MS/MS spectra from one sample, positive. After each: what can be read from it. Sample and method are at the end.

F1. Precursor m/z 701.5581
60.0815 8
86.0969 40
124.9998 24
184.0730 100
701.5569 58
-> SM 34:2;O2, C39H77N2O6P, [M+H]+; sphingomyelin by its class-specific fragments. RT = 8.8 min.
Assigned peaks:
- m/z 60.0815 C3H10N+
- m/z 86.0969 C5H12N+
- m/z 124.9998 C2H6O4P+
- m/z 184.0730 C5H15NO4P+
- m/z 701.5569 precursor

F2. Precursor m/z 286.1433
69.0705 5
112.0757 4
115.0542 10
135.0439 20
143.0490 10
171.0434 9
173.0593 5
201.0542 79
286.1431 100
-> Ion formula C17H20NO3+; adduct and structure open. Class: Benzodioxoles. RT = 8.7 min.
Assigned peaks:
- m/z 69.0705 C5H9+
- m/z 112.0757 C6H10NO+
- m/z 115.0542 C9H7+
- m/z 135.0439 C8H7O2+
- m/z 143.0490 C10H7O+
- m/z 173.0593 C11H9O2+
- m/z 201.0542 C12H9O3+ (loss of C5H11N)
- m/z 286.1431 precursor

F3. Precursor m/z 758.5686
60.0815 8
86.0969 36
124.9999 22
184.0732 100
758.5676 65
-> Fragments are those of a phosphatidylcholine. Mass fits PC 34:2, C42H80NO8P, as [M+H]+. RT = 8.6 min.
Assigned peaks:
- m/z 60.0815 C3H10N+
- m/z 86.0969 C5H12N+
- m/z 124.9999 C2H6O4P+
- m/z 184.0732 C5H15NO4P+
- m/z 758.5676 precursor

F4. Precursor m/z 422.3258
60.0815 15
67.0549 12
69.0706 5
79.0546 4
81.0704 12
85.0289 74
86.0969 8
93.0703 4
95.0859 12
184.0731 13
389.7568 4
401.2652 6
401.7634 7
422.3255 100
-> Ion formula C25H44NO4+; adduct and structure open. Class: Fatty Acyls. RT = 9.0 min.
Assigned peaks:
- m/z 60.0815 C3H10N+
- m/z 67.0549 C5H7+
- m/z 69.0706 C5H9+
- m/z 79.0546 C6H7+
- m/z 81.0704 C6H9+
- m/z 85.0289 C4H5O2+
- m/z 86.0969 C5H12N+
- m/z 93.0703 C7H9+
- m/z 95.0859 C7H11+
- m/z 184.0731 C9H12O4+•
- m/z 422.3255 precursor

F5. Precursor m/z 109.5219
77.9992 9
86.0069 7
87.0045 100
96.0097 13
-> Unknown. RT = 8.8 min

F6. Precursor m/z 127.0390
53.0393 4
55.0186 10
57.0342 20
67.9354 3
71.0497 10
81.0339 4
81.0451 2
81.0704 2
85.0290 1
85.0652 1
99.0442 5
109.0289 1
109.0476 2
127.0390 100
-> Ion formula C6H7O3+; adduct and structure open. RT = 8.6 min.
Assigned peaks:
- m/z 53.0393 C4H5+ (loss of C2H2O3)
- m/z 55.0186 C3H3O+ (loss of C3H4O2)
- m/z 57.0342 C3H5O+ (loss of C3H2O2)
- m/z 71.0497 C4H7O+ (loss of C2O2)
- m/z 81.0339 C5H5O+ (loss of CH2O2)
- m/z 85.0290 C4H5O2+ (loss of C2H2O)
- m/z 99.0442 C5H7O2+ (loss of CO)
- m/z 109.0289 C6H5O2+ (loss of H2O)
- m/z 127.0390 precursor

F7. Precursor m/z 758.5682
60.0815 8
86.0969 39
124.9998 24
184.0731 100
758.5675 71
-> Level 3: PC 34:2 | C42H80NO8P | [M+H]+. Only the total of carbons and double bonds is known. RT = 8.7 min.
Assigned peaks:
- m/z 60.0815 C3H10N+
- m/z 86.0969 C5H12N+
- m/z 124.9998 C2H6O4P+
- m/z 184.0731 C5H15NO4P+
- m/z 758.5675 precursor

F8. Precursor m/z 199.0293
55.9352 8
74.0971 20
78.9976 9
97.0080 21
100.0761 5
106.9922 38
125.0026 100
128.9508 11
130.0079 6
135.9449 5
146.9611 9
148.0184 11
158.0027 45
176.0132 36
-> No annotation. RT = 9.0 min

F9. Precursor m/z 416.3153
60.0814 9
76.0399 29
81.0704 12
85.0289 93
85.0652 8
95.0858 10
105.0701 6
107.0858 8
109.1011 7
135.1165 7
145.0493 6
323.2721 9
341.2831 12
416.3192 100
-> Ion formula C26H42NO3+; adduct and structure open. Class: Steroids and steroid derivatives. RT = 8.7 min.
Assigned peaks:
- m/z 60.0814 C3H10N+
- m/z 76.0399 C2H6NO2+
- m/z 81.0704 C6H9+
- m/z 85.0289 C4H5O2+
- m/z 85.0652 C5H9O+
- m/z 95.0858 C7H11+
- m/z 105.0701 C8H9+
- m/z 107.0858 C8H11+
- m/z 109.1011 C8H13+
- m/z 135.1165 C10H15+
- m/z 416.3192 precursor

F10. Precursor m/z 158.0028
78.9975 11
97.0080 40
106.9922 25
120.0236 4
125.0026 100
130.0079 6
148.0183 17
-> No annotation. RT = 8.7 min

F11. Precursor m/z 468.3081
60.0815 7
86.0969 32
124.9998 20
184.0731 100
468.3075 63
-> Lipid: LPC 14:0 (C22H46NO7P, [M+H]+). Branching and the place of the chain on the backbone are not determined. RT = 8.9 min.
Assigned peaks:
- m/z 60.0815 C3H10N+
- m/z 86.0969 C5H12N+
- m/z 124.9998 C2H6O4P+
- m/z 184.0731 C5H15NO4P+
- m/z 468.3075 precursor

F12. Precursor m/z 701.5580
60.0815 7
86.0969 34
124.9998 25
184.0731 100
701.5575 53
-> [M+H]+ of SM 34:2;O2, C39H77N2O6P (rule-based lipid annotation). Sum composition; the individual chains are not resolved. RT = 9.0 min.
Assigned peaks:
- m/z 60.0815 C3H10N+
- m/z 86.0969 C5H12N+
- m/z 124.9998 C2H6O4P+
- m/z 184.0731 C5H15NO4P+
- m/z 701.5575 precursor

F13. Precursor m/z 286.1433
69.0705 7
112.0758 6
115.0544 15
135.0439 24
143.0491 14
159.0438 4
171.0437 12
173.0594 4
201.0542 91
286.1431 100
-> Ion formula C17H20NO3+; adduct and structure open. Class: Benzodioxoles. RT = 8.8 min.
Assigned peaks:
- m/z 69.0705 C5H9+
- m/z 112.0758 C6H10NO+
- m/z 115.0544 C9H7+
- m/z 135.0439 C8H7O2+
- m/z 143.0491 C10H7O+
- m/z 159.0438 C10H7O2+
- m/z 171.0437 C11H7O2+
- m/z 173.0594 C11H9O2+
- m/z 201.0542 C12H9O3+ (loss of C5H11N)
- m/z 286.1431 precursor

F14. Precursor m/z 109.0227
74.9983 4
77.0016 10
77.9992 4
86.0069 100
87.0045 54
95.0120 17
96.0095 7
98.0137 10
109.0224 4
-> No confident match or formula. RT = 8.9 min

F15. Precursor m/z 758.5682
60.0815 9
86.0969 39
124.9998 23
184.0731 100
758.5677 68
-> [M+H]+ of PC 34:2, C42H80NO8P (rule-based lipid annotation). Only the total of carbons and double bonds is known. RT = 8.8 min.
Assigned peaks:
- m/z 60.0815 C3H10N+
- m/z 86.0969 C5H12N+
- m/z 124.9998 C2H6O4P+
- m/z 184.0731 C5H15NO4P+
- m/z 758.5677 precursor

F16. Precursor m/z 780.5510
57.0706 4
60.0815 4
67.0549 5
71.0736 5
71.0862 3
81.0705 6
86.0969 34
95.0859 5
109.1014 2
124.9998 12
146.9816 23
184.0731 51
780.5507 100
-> Ion formula C42H80NNaO8P+; adduct and structure open. Class: Glycerophospholipids. Another ion of the same compound would help confirm this. RT = 8.8 min.
Assigned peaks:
- m/z 57.0706 C4H9+
- m/z 60.0815 C3H10N+
- m/z 67.0549 C5H7+
- m/z 71.0862 C5H11+
- m/z 81.0705 C6H9+
- m/z 86.0969 C5H12N+
- m/z 95.0859 C7H11+
- m/z 109.1014 C8H13+
- m/z 146.9816 C2H5NaO4P+
- m/z 780.5507 precursor

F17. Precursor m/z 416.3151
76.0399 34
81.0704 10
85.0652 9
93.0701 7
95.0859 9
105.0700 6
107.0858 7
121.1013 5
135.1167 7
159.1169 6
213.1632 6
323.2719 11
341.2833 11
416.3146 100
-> Neutral formula C26H43NO4 ([M+H-H2O]+); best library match Glycolithocholic acid, SMILES CC(CCC(=O)NCC(=O)O)C1CCC2C3CCC4CC(O)CCC4(C)C3CCC12C. Class: Lipids and lipid-like molecules > Steroids and steroid derivatives. RT = 8.8 min.
Assigned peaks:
- m/z 76.0399 C2H6NO2+
- m/z 81.0704 C6H9+
- m/z 85.0652 C5H9O+
- m/z 93.0701 C7H9+
- m/z 95.0859 C7H11+
- m/z 105.0700 C8H9+
- m/z 107.0858 C8H11+
- m/z 121.1013 C9H13+
- m/z 135.1167 C10H15+
- m/z 159.1169 C12H15+
- m/z 416.3146 precursor

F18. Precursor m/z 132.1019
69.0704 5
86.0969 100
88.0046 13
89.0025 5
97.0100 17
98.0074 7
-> C6H14NO2+; most likely C6H13NO2 as [M+H]+. No structure assigned. Class: Carboxylic acids and derivatives. RT = 8.7 min.
Assigned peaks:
- m/z 69.0704 C5H9+ (loss of CH5NO2)
- m/z 86.0969 C5H12N+ (loss of CH2O2)
Structure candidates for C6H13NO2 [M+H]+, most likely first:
- 13% Leucine, CC(C)CC(N)C(=O)O
- 6% Isoleucine, CCC(C)C(N)C(=O)O
- 4% Norleucine, CCCCC(N)C(=O)O
- 77% not listed

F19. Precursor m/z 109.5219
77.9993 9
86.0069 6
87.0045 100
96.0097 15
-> No confident match or formula. RT = 8.7 min

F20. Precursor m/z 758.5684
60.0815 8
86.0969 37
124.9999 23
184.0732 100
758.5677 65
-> phosphatidylcholine; PC 34:2; C42H80NO8P; [M+H]+. RT = 8.9 min.
Assigned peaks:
- m/z 60.0815 C3H10N+
- m/z 86.0969 C5H12N+
- m/z 124.9999 C2H6O4P+
- m/z 184.0732 C5H15NO4P+
- m/z 758.5677 precursor

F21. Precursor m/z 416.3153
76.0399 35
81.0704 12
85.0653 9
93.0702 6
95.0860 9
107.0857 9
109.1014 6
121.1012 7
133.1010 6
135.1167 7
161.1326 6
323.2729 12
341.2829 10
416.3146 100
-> Glycolithocholic acid, C26H43NO4, [M+H-H2O]+, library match (level 2). SMILES C(CC(C)C1CCC2C3CCC4CC(O)CCC4(C)C3CCC12C)C(=O)NCC(=O)O. Compound class: Lipids and lipid-like molecules > Steroids and steroid derivatives. RT = 9.0 min.
Assigned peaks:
- m/z 76.0399 C2H6NO2+
- m/z 81.0704 C6H9+
- m/z 85.0653 C5H9O+
- m/z 93.0702 C7H9+
- m/z 95.0860 C7H11+
- m/z 107.0857 C8H11+
- m/z 109.1014 C8H13+
- m/z 121.1012 C9H13+
- m/z 133.1010 C10H13+
- m/z 135.1167 C10H15+
- m/z 161.1326 C12H17+
- m/z 416.3146 precursor

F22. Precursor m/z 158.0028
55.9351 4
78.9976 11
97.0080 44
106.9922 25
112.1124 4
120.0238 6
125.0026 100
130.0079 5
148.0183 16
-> Unassigned. RT = 8.9 min

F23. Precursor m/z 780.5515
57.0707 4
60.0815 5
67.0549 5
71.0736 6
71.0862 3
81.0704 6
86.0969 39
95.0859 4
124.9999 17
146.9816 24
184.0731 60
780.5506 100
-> Ion formula C42H80NNaO8P+; adduct and structure open. Class: Glycerophospholipids. Another ion of the same compound would help confirm this. RT = 8.6 min.
Assigned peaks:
- m/z 57.0707 C4H9+
- m/z 60.0815 C3H10N+
- m/z 67.0549 C5H7+
- m/z 71.0862 C5H11+
- m/z 81.0704 C6H9+
- m/z 86.0969 C5H12N+
- m/z 95.0859 C7H11+
- m/z 146.9816 C2H5NaO4P+
- m/z 780.5506 precursor

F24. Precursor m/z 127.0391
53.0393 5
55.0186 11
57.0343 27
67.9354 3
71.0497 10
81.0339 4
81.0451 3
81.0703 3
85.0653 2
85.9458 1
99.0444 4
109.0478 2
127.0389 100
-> Ion formula C6H7O3+; adduct and structure open. RT = 8.7 min.
Assigned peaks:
- m/z 53.0393 C4H5+ (loss of C2H2O3)
- m/z 55.0186 C3H3O+ (loss of C3H4O2)
- m/z 57.0343 C3H5O+ (loss of C3H2O2)
- m/z 71.0497 C4H7O+ (loss of C2O2)
- m/z 81.0339 C5H5O+ (loss of CH2O2)
- m/z 99.0444 C5H7O2+ (loss of CO)
- m/z 127.0389 precursor

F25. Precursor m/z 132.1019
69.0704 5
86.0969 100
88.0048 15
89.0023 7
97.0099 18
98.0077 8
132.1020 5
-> C6H14NO2+; most likely C6H13NO2 as [M+H]+. No structure assigned. Class: Carboxylic acids and derivatives. RT = 8.8 min.
Assigned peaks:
- m/z 69.0704 C5H9+ (loss of CH5NO2)
- m/z 86.0969 C5H12N+ (loss of CH2O2)
- m/z 132.1020 precursor
Structure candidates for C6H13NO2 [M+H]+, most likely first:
- 13% Leucine, CC(C)CC(N)C(=O)O
- 6% Isoleucine, CCC(C)C(N)C(=O)O
- 4% Norleucine, CCCCC(N)C(=O)O
- 77% not listed

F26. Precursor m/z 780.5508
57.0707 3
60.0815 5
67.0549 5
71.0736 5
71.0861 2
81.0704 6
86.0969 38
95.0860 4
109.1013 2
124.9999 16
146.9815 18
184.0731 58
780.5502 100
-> Ion formula C42H80NNaO8P+; adduct and structure open. Class: Glycerophospholipids. Another ion of the same compound would help confirm this. RT = 8.7 min.
Assigned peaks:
- m/z 57.0707 C4H9+
- m/z 60.0815 C3H10N+
- m/z 67.0549 C5H7+
- m/z 71.0861 C5H11+
- m/z 81.0704 C6H9+
- m/z 86.0969 C5H12N+
- m/z 95.0860 C7H11+
- m/z 109.1013 C8H13+
- m/z 146.9815 C2H5NaO4P+
- m/z 780.5502 precursor

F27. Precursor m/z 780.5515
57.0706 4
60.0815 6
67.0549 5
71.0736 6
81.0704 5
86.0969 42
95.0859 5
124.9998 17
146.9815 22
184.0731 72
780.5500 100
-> Ion formula C42H80NNaO8P+; adduct and structure open. Class: Glycerophospholipids. Another ion of the same compound would help confirm this. RT = 8.9 min.
Assigned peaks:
- m/z 57.0706 C4H9+
- m/z 60.0815 C3H10N+
- m/z 67.0549 C5H7+
- m/z 81.0704 C6H9+
- m/z 86.0969 C5H12N+
- m/z 95.0859 C7H11+
- m/z 146.9815 C2H5NaO4P+
- m/z 780.5500 precursor

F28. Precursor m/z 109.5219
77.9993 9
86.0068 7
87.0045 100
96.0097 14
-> No annotation. RT = 8.9 min

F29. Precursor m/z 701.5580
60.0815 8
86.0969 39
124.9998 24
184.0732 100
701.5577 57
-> sphingomyelin; SM 34:2;O2; C39H77N2O6P; [M+H]+. Only the total of carbons and double bonds is known. RT = 8.9 min.
Assigned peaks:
- m/z 60.0815 C3H10N+
- m/z 86.0969 C5H12N+
- m/z 124.9998 C2H6O4P+
- m/z 184.0732 C5H15NO4P+
- m/z 701.5577 precursor

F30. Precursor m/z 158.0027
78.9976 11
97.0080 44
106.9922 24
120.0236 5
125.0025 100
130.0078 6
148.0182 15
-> No annotation. RT = 8.8 min

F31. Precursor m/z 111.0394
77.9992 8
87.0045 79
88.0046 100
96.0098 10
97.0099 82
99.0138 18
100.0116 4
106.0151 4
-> No confident match or formula. RT = 8.7 min

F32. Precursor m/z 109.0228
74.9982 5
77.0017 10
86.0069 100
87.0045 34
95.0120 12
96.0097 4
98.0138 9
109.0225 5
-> Not annotated. RT = 8.6 min

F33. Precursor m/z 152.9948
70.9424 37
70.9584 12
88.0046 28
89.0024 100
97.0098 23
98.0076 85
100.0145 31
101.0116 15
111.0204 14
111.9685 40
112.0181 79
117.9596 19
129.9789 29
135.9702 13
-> No annotation. RT = 8.7 min

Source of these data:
Organism: Homo sapiens
Study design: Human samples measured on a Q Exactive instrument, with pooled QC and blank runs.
Method: Q Exactive
Project: data grenoble-08-06-2020-blabla
Tags: chu
